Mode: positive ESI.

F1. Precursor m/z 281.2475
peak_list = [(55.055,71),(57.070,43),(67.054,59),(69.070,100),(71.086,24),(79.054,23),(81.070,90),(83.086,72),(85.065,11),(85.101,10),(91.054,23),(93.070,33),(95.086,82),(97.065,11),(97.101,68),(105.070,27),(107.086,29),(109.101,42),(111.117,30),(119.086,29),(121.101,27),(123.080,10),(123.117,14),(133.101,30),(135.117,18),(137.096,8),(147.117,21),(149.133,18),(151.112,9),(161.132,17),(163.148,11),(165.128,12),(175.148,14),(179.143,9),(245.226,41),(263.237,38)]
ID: The ion is C18H33O2+. Likely class: Fatty Acyls. Eluted at 7 s.
Assigned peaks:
  55.055 = C4H7+
  57.070 = C4H9+
  67.054 = C5H7+
  69.070 = C5H9+
  71.086 = C5H11+
  79.054 = C6H7+
  81.070 = C6H9+
  83.086 = C6H11+
  85.065 = C5H9O+
  85.101 = C6H13+
  91.054 = C7H7+
  93.070 = C7H9+
  95.086 = C7H11+
  97.065 = C6H9O+
  97.101 = C7H13+
  105.070 = C8H9+
  107.086 = C8H11+
  109.101 = C8H13+
  111.117 = C8H15+
  119.086 = C9H11+
  121.101 = C9H13+
  123.080 = C8H11O+
  123.117 = C9H15+
  133.101 = C10H13+
  135.117 = C10H15+
  137.096 = C9H13O+
  147.117 = C11H15+
  149.133 = C11H17+
  151.112 = C10H15O+
  163.148 = C12H19+
  165.128 = C11H17O+
  179.143 = C12H19O+
  245.226 = C18H29+ (2 H2O lost)
  263.237 = C18H31O+ (H2O lost)

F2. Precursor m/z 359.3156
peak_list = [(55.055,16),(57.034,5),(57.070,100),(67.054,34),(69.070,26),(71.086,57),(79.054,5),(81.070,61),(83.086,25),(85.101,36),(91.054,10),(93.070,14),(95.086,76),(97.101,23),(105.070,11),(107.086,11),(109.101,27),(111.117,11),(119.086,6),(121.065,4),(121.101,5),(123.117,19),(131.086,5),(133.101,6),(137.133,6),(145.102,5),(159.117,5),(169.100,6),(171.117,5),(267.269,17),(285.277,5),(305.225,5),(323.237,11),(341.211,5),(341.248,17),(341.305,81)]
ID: Tentative: MG 18:0 (C21H42O4, [M+H]+). Branching and the place of the chain on the backbone are not determined. Belongs to monoacylglycerol. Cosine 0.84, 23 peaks. Eluted at 7 s.
Assigned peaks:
  55.055 = C4H7+
  57.034 = C3H5O+
  57.070 = C4H9+
  67.054 = C5H7+
  69.070 = C5H9+
  71.086 = C5H11+
  79.054 = C6H7+
  81.070 = C6H9+
  83.086 = C6H11+
  85.101 = C6H13+
  93.070 = C7H9+
  95.086 = C7H11+
  97.101 = C7H13+
  107.086 = C8H11+
  109.101 = C8H13+
  111.117 = C8H15+
  119.086 = C9H11+
  121.101 = C9H13+
  123.117 = C9H15+
  137.133 = C10H17+
  341.305 = C21H41O3+ (H2O lost)

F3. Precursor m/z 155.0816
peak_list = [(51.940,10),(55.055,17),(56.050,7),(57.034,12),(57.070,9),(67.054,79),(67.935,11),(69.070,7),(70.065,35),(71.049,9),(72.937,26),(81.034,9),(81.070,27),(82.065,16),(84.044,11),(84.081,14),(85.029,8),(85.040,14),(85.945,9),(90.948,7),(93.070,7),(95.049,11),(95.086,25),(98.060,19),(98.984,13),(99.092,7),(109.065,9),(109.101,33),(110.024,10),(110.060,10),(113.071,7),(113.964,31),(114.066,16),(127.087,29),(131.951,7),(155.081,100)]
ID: The ion is C7H11N2O2+. Eluted at 4 s.
Assigned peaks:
  55.055 = C4H7+
  56.050 = C3H6N+ (C4H5NO2 lost)
  57.034 = C3H5O+ (C4H6N2O lost)
  57.070 = C4H9+ (C3H2N2O2 lost)
  67.054 = C5H7+ (C2H4N2O2 lost)
  69.070 = C5H9+ (C2H2N2O2 lost)
  70.065 = C4H8N+ (C3H3NO2 lost)
  71.049 = C4H7O+ (C3H4N2O lost)
  81.034 = C5H5O+ (C2H6N2O lost)
  81.070 = C6H9+ (CH2N2O2 lost)
  82.065 = C5H8N+ (C2H3NO2 lost)
  84.044 = C4H6NO+ (C3H5NO lost)
  84.081 = C5H10N+ (C2HNO2 lost)
  85.029 = C4H5O2+ (C3H6N2 lost)
  85.040 = C3H5N2O+ (C4H6O lost)
  95.049 = C6H7O+ (CH4N2O lost)
  98.060 = C5H8NO+ (C2H3NO lost)
  99.092 = C5H11N2+ (C2O2 lost)
  110.024 = C5H4NO2+ (C2H7N lost)
  110.060 = C6H8NO+ (CH3NO lost)
  113.071 = C5H9N2O+ (C2H2O lost)
  127.087 = C6H11N2O+ (CO lost)
  155.081 = C7H11N2O2+ (precursor)

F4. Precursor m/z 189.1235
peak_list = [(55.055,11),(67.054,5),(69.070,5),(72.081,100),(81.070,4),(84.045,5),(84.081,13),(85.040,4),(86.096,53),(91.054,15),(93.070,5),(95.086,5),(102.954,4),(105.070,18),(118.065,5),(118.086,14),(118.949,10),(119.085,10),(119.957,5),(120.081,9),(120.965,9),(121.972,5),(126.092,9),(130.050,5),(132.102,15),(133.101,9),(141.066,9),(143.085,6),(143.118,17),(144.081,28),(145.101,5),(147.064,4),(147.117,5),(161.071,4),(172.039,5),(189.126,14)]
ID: Ion C8H17N2O3+, likely [M+H]+ of C8H16N2O3; structure open. Eluted at 7 s.
Assigned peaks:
  55.055 = C4H7+
  67.054 = C5H7+
  69.070 = C5H9+
  72.081 = C4H10N+
  81.070 = C6H9+
  84.045 = C4H6NO+
  84.081 = C5H10N+
  85.040 = C3H5N2O+
  86.096 = C5H12N+
  91.054 = C7H7+ (CH10N2O3 lost)
  93.070 = C7H9+ (CH8N2O3 lost)
  95.086 = C7H11+ (CH6N2O3 lost)
  118.065 = C8H8N+ (H9NO3 lost)
  118.086 = C5H12NO2+ (C3H5NO lost)
  126.092 = C7H12NO+ (CH5NO2 lost)
  130.050 = C5H8NO3+ (C3H9N lost)
  132.102 = C6H14NO2+ (C2H3NO lost)
  141.066 = C6H9N2O2+ (C2H8O lost)
  143.118 = C7H15N2O+ (CH2O2 lost)

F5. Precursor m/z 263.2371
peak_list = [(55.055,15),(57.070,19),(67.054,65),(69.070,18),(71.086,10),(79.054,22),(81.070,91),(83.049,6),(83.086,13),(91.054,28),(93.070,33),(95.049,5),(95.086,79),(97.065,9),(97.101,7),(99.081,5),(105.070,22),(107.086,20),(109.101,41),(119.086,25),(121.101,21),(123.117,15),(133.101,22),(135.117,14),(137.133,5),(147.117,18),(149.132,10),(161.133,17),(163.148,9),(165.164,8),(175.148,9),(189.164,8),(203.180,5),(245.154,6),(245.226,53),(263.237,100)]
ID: The ion is C18H31O+. Likely class: Fatty Acyls. Eluted at 6 s.
Assigned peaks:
  55.055 = C4H7+
  57.070 = C4H9+
  67.054 = C5H7+
  69.070 = C5H9+
  71.086 = C5H11+
  79.054 = C6H7+
  81.070 = C6H9+
  83.049 = C5H7O+
  83.086 = C6H11+
  91.054 = C7H7+
  93.070 = C7H9+
  95.049 = C6H7O+
  95.086 = C7H11+
  97.065 = C6H9O+
  97.101 = C7H13+
  99.081 = C6H11O+
  105.070 = C8H9+
  107.086 = C8H11+
  109.101 = C8H13+
  119.086 = C9H11+
  121.101 = C9H13+
  123.117 = C9H15+
  133.101 = C10H13+
  135.117 = C10H15+
  137.133 = C10H17+
  147.117 = C11H15+
  149.132 = C11H17+
  161.133 = C12H17+
  163.148 = C12H19+
  165.164 = C12H21+ (C6H10O lost)
  175.148 = C13H19+ (C5H12O lost)
  189.164 = C14H21+ (C4H10O lost)
  203.180 = C15H23+ (C3H8O lost)
  245.226 = C18H29+ (H2O lost)
  263.237 = C18H31O+ (precursor)

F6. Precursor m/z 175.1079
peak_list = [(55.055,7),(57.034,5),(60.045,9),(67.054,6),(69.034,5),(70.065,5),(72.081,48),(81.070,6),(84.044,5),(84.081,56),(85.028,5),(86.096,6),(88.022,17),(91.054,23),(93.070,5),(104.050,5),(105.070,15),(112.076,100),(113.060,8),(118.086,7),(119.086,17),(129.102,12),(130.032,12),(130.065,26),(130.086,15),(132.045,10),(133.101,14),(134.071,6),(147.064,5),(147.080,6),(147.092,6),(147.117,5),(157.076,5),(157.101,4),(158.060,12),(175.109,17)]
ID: The ion is C7H15N2O3+. Likely class: Carboxylic acids and derivatives. Eluted at 8 s.
Assigned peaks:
  55.055 = C4H7+
  57.034 = C3H5O+
  60.045 = C2H6NO+
  67.054 = C5H7+
  69.034 = C4H5O+
  70.065 = C4H8N+
  72.081 = C4H10N+
  81.070 = C6H9+ (CH6N2O3 lost)
  84.044 = C4H6NO+ (C3H9NO2 lost)
  84.081 = C5H10N+ (C2H5NO3 lost)
  85.028 = C4H5O2+ (C3H10N2O lost)
  86.096 = C5H12N+ (C2H3NO3 lost)
  104.050 = C7H6N+ (H9NO3 lost)
  112.076 = C6H10NO+ (CH5NO2 lost)
  113.060 = C6H9O2+ (CH6N2O lost)
  118.086 = C5H12NO2+ (C2H3NO lost)
  129.102 = C6H13N2O+ (CH2O2 lost)
  130.086 = C6H12NO2+ (CH3NO lost)
  175.109 = C7H15N2O3+ (precursor)

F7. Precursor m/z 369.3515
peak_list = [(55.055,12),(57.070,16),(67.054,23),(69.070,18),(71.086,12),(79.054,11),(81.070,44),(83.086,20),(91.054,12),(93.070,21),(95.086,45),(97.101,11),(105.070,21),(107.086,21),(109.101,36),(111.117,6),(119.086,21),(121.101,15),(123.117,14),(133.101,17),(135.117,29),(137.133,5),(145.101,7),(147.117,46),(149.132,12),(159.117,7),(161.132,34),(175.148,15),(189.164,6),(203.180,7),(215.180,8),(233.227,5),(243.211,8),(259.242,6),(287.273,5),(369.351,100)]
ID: The ion is C27H45+. Likely class: Steroids and steroid derivatives. Eluted at 4 s.
Assigned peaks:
  55.055 = C4H7+
  57.070 = C4H9+
  67.054 = C5H7+
  69.070 = C5H9+
  71.086 = C5H11+
  79.054 = C6H7+
  81.070 = C6H9+
  83.086 = C6H11+
  91.054 = C7H7+
  93.070 = C7H9+
  95.086 = C7H11+
  97.101 = C7H13+
  105.070 = C8H9+
  107.086 = C8H11+
  109.101 = C8H13+
  111.117 = C8H15+
  119.086 = C9H11+
  121.101 = C9H13+
  123.117 = C9H15+
  133.101 = C10H13+
  135.117 = C10H15+
  137.133 = C10H17+
  145.101 = C11H13+
  147.117 = C11H15+
  149.132 = C11H17+
  159.117 = C12H15+
  161.132 = C12H17+
  175.148 = C13H19+
  189.164 = C14H21+
  203.180 = C15H23+
  215.180 = C16H23+
  233.227 = C17H29+
  243.211 = C18H27+
  259.242 = C19H31+
  287.273 = C21H35+ (C6H10 lost)
  369.351 = C27H45+ (precursor)

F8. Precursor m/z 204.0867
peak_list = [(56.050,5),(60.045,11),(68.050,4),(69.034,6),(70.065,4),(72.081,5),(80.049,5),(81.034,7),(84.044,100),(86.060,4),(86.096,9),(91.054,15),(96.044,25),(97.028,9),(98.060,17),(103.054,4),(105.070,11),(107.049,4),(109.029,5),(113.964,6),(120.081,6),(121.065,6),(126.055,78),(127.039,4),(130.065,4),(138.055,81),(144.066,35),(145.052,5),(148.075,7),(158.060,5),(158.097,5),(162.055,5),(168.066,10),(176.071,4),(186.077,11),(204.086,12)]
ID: Level 2: N-acetylglucosamine | C8H15NO6 | [M+H-H2O]+ | CC(=O)NC1C(O)OC(CO)C(O)C1O The spectrum does not separate it from N-Acetyl-D-Mannosamine (CC(=O)NC(C=O)C(O)C(O)C(O)CO). Class: Organic oxygen compounds > Organooxygen compounds. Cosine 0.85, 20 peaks. Eluted at 6 s.
Assigned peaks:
  56.050 = C3H6N+
  60.045 = C2H6NO+
  68.050 = C4H6N+
  69.034 = C4H5O+
  70.065 = C4H8N+
  80.049 = C5H6N+
  81.034 = C5H5O+
  84.044 = C4H6NO+
  96.044 = C5H6NO+
  97.028 = C5H5O2+
  98.060 = C5H8NO+
  109.029 = C6H5O2+ (C2H9NO3 lost)
  126.055 = C6H8NO2+ (C2H6O3 lost)
  127.039 = C6H7O3+ (C2H7NO2 lost)
  138.055 = C7H8NO2+ (CH6O3 lost)
  144.066 = C6H10NO3+ (C2H4O2 lost)
  168.066 = C8H10NO3+ (2 H2O lost)
  186.077 = C8H12NO4+ (H2O lost)
  204.086 = C8H14NO5+ (precursor)

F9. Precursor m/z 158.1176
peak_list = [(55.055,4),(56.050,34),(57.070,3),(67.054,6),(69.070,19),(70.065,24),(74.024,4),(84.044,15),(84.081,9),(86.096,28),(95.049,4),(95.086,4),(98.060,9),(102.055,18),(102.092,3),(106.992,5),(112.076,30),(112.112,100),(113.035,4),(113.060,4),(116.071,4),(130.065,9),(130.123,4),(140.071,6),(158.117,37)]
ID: Ion C8H16NO2+, likely [M+H]+ of C8H15NO2; structure open. Eluted at 3 s.
Ranked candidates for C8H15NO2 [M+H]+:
  2-(ethenylamino)-4-methylpentanoic acid, C=CNC(CC(C)C)C(=O)O: 0.13
  2-methyl-4-(2-methylpropyl)-1,3-oxazolidin-5-one, CC(C)CC1NC(C)OC1=O: 0.04
  none of these: 0.83
Assigned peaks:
  55.055 = C4H7+
  56.050 = C3H6N+
  67.054 = C5H7+ (C3H9NO2 lost)
  69.070 = C5H9+ (C3H7NO2 lost)
  70.065 = C4H8N+ (C4H8O2 lost)
  74.024 = C2H4NO2+ (C6H12 lost)
  84.044 = C4H6NO+ (C4H10O lost)
  84.081 = C5H10N+ (C3H6O2 lost)
  86.096 = C5H12N+ (C3H4O2 lost)
  98.060 = C5H8NO+ (C3H8O lost)
  102.055 = C4H8NO2+ (C4H8 lost)
  112.076 = C6H10NO+ (C2H6O lost)
  112.112 = C7H14N+ (CH2O2 lost)
  113.060 = C6H9O2+ (C2H7N lost)
  116.071 = C5H10NO2+ (C3H6 lost)
  130.123 = C7H16NO+ (CO lost)
  158.117 = C8H16NO2+ (precursor)

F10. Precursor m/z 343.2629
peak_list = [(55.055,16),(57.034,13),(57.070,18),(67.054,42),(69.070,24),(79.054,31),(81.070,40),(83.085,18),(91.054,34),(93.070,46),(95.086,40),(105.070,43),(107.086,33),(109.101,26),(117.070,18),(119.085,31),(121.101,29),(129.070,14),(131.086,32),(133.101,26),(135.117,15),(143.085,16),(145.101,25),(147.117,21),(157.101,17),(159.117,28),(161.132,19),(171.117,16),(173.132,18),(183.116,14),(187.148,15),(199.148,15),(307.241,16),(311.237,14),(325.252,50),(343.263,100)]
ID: Precursor ion composition C23H35O2+; no structure assigned. Eluted at 7 s.
Assigned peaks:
  55.055 = C4H7+
  57.034 = C3H5O+
  57.070 = C4H9+
  67.054 = C5H7+
  69.070 = C5H9+
  79.054 = C6H7+
  81.070 = C6H9+
  83.085 = C6H11+
  91.054 = C7H7+
  93.070 = C7H9+
  95.086 = C7H11+
  105.070 = C8H9+
  107.086 = C8H11+
  109.101 = C8H13+
  117.070 = C9H9+
  119.085 = C9H11+
  121.101 = C9H13+
  129.070 = C10H9+
  131.086 = C10H11+
  133.101 = C10H13+
  135.117 = C10H15+
  143.085 = C11H11+
  145.101 = C11H13+
  147.117 = C11H15+
  157.101 = C12H13+
  159.117 = C12H15+
  161.132 = C12H17+
  171.117 = C13H15+
  173.132 = C13H17+
  183.116 = C14H15+
  187.148 = C14H19+
  199.148 = C15H19+
  311.237 = C22H31O+ (CH4O lost)
  325.252 = C23H33O+ (H2O lost)
  343.263 = C23H35O2+ (precursor)

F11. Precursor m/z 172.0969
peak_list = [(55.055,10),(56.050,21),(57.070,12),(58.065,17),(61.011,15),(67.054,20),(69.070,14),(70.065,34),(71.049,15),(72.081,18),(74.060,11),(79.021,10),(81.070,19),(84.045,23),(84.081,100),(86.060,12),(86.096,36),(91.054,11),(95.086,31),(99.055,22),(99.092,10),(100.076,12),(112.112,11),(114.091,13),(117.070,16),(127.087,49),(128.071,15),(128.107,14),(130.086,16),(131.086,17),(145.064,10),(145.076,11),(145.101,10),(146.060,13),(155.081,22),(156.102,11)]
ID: The ion is C8H14NO3+. Eluted at 9 s.
Assigned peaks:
  55.055 = C4H7+
  56.050 = C3H6N+
  57.070 = C4H9+
  58.065 = C3H8N+
  67.054 = C5H7+
  69.070 = C5H9+
  70.065 = C4H8N+
  71.049 = C4H7O+
  72.081 = C4H10N+
  74.060 = C3H8NO+ (C5H6O2 lost)
  81.070 = C6H9+ (C2H5NO3 lost)
  84.045 = C4H6NO+ (C4H8O2 lost)
  84.081 = C5H10N+ (C3H4O3 lost)
  86.060 = C4H8NO+ (C4H6O2 lost)
  86.096 = C5H12N+ (C3H2O3 lost)
  91.054 = C7H7+ (CH7NO3 lost)
  95.086 = C7H11+ (CH3NO3 lost)
  100.076 = C5H10NO+ (C3H4O2 lost)
  114.091 = C6H12NO+ (C2H2O2 lost)
  128.071 = C6H10NO2+ (C2H4O lost)
  128.107 = C7H14NO+ (CO2 lost)
  130.086 = C6H12NO2+ (C2H2O lost)

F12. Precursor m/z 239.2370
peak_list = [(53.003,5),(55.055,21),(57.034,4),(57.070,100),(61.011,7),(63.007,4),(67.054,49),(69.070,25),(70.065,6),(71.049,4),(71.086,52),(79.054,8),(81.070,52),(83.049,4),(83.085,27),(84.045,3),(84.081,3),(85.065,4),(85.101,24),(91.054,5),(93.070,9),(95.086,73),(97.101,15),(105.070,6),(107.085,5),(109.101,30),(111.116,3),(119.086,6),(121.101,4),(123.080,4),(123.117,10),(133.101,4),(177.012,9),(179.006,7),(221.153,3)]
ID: The ion is C16H31O+. Likely class: Fatty Acyls. Eluted at 4 s.
Assigned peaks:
  55.055 = C4H7+
  57.070 = C4H9+
  67.054 = C5H7+
  69.070 = C5H9+
  71.086 = C5H11+
  79.054 = C6H7+
  81.070 = C6H9+
  83.085 = C6H11+
  85.065 = C5H9O+
  85.101 = C6H13+
  93.070 = C7H9+
  95.086 = C7H11+
  97.101 = C7H13+
  107.085 = C8H11+
  109.101 = C8H13+
  123.117 = C9H15+

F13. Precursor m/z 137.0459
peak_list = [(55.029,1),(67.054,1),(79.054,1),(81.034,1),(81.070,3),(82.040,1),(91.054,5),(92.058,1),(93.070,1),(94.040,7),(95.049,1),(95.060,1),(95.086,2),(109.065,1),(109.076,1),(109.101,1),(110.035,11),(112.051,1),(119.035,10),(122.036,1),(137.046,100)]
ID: C5H4N4O, seen as [M+H]+; assigned to Hypoxanthine, Oc1ncnc2nc[nH]c12. Likely class: Imidazopyrimidines. Eluted at 2 s.
Ranked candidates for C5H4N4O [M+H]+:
  Hypoxanthine, Oc1ncnc2nc[nH]c12: 0.90
  none of these: 0.10
Assigned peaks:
  55.029 = C2H3N2+ (C3H2N2O lost)
  82.040 = C3H4N3+ (C2HNO lost)
  94.040 = C4H4N3+ (HNCO lost)
  110.035 = C4H4N3O+ (HCN lost)
  119.035 = C5H3N4+ (H2O lost)
  137.046 = C5H5N4O+ (precursor)

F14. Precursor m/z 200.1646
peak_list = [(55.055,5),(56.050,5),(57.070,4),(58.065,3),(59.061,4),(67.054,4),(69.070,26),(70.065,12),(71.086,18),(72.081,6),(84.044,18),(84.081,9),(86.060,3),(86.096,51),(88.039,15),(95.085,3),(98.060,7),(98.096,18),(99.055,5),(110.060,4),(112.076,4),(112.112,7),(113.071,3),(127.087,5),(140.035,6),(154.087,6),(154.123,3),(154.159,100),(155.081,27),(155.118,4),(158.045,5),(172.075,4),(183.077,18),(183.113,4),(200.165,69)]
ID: The ion is C11H22NO2+. Eluted at 5 s.
Assigned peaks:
  55.055 = C4H7+
  56.050 = C3H6N+
  67.054 = C5H7+
  69.070 = C5H9+
  70.065 = C4H8N+
  71.086 = C5H11+
  72.081 = C4H10N+
  84.044 = C4H6NO+
  84.081 = C5H10N+
  86.096 = C5H12N+
  88.039 = C3H6NO2+
  98.060 = C5H8NO+
  98.096 = C6H12N+
  110.060 = C6H8NO+ (C5H14O lost)
  112.076 = C6H10NO+ (C5H12O lost)
  112.112 = C7H14N+ (C4H8O2 lost)
  154.159 = C10H20N+ (CH2O2 lost)
  200.165 = C11H22NO2+ (precursor)

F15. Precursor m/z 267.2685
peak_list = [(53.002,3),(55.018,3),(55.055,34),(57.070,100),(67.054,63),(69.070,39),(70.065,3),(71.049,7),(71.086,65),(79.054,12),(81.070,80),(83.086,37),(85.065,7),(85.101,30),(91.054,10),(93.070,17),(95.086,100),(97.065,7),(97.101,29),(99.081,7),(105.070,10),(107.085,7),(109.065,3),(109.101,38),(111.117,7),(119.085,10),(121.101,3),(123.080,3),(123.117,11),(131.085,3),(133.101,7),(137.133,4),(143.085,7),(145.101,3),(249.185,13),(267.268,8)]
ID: The ion is C18H35O+. Eluted at 6 s.
Assigned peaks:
  55.055 = C4H7+
  57.070 = C4H9+
  67.054 = C5H7+
  69.070 = C5H9+
  71.049 = C4H7O+
  71.086 = C5H11+
  79.054 = C6H7+
  81.070 = C6H9+
  83.086 = C6H11+
  85.065 = C5H9O+
  85.101 = C6H13+
  93.070 = C7H9+
  95.086 = C7H11+
  97.065 = C6H9O+
  97.101 = C7H13+
  99.081 = C6H11O+
  107.085 = C8H11+
  109.101 = C8H13+
  111.117 = C8H15+
  123.117 = C9H15+
  267.268 = C18H35O+ (precursor)

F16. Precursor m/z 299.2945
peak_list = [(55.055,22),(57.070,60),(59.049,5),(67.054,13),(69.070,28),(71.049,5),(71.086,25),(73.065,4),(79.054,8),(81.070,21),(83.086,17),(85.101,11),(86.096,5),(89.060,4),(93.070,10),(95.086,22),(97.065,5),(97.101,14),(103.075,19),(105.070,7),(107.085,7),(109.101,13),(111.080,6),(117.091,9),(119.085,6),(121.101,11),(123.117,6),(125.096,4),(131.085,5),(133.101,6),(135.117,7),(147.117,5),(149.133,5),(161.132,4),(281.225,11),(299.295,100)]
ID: Ion C19H39O2+, likely [M+H]+ of C19H38O2; structure open. Likely class: Fatty Acyls. Eluted at 6 s.
Assigned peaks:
  55.055 = C4H7+
  57.070 = C4H9+
  59.049 = C3H7O+
  67.054 = C5H7+
  69.070 = C5H9+
  71.049 = C4H7O+
  71.086 = C5H11+
  73.065 = C4H9O+
  79.054 = C6H7+
  81.070 = C6H9+
  83.086 = C6H11+
  85.101 = C6H13+
  93.070 = C7H9+
  95.086 = C7H11+
  97.065 = C6H9O+
  97.101 = C7H13+
  103.075 = C5H11O2+
  107.085 = C8H11+
  109.101 = C8H13+
  111.080 = C7H11O+
  117.091 = C6H13O2+
  121.101 = C9H13+
  123.117 = C9H15+
  125.096 = C8H13O+
  135.117 = C10H15+
  149.133 = C11H17+
  299.295 = C19H39O2+ (precursor)

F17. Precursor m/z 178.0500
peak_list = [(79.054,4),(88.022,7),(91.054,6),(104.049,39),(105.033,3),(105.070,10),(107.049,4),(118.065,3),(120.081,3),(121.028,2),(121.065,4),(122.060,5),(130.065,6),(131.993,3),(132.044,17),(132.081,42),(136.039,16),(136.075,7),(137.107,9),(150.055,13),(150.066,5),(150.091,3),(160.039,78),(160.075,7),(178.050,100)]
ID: The ion is C9H8NO3+. Eluted at 5 s.
Assigned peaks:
  79.054 = C6H7+ (C3HNO3 lost)
  91.054 = C7H7+ (C2HNO3 lost)
  104.049 = C7H6N+ (C2H2O3 lost)
  105.033 = C7H5O+ (C2H3NO2 lost)
  107.049 = C7H7O+ (C2HNO2 lost)
  122.060 = C7H8NO+ (C2O2 lost)
  132.044 = C8H6NO+ (CH2O2 lost)
  136.039 = C7H6NO2+ (C2H2O lost)
  150.055 = C8H8NO2+ (CO lost)
  160.039 = C9H6NO2+ (H2O lost)
  178.050 = C9H8NO3+ (precursor)

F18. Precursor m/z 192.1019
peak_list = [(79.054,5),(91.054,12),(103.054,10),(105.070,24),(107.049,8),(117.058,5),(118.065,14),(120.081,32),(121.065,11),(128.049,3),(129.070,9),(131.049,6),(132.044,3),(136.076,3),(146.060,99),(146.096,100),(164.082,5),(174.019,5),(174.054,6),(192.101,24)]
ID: The ion is C11H14NO2+. Eluted at 7 s.
Assigned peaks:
  79.054 = C6H7+
  91.054 = C7H7+
  103.054 = C8H7+ (C3H7NO2 lost)
  105.070 = C8H9+ (C3H5NO2 lost)
  107.049 = C7H7O+ (C4H7NO lost)
  118.065 = C8H8N+ (C3H6O2 lost)
  120.081 = C8H10N+ (C3H4O2 lost)
  121.065 = C8H9O+ (C3H5NO lost)
  129.070 = C10H9+ (CH5NO2 lost)
  131.049 = C9H7O+ (C2H7NO lost)
  146.060 = C9H8NO+ (C2H6O lost)
  146.096 = C10H12N+ (CH2O2 lost)
  192.101 = C11H14NO2+ (precursor)

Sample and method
Organism or sample type: Mus musculus
Mass spectrometer: Q Exactive
Preparation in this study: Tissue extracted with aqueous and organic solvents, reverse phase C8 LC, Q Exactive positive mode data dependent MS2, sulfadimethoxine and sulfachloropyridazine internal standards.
This injection: method: C8 reverse phase, positive mode, Q Exactive ddMS2; time: 89 days post infection; treatment: Trypanosoma cruzi infection; material: small intestine contents
Dataset: Mice GIMap Small-Intestine Positive
Accession: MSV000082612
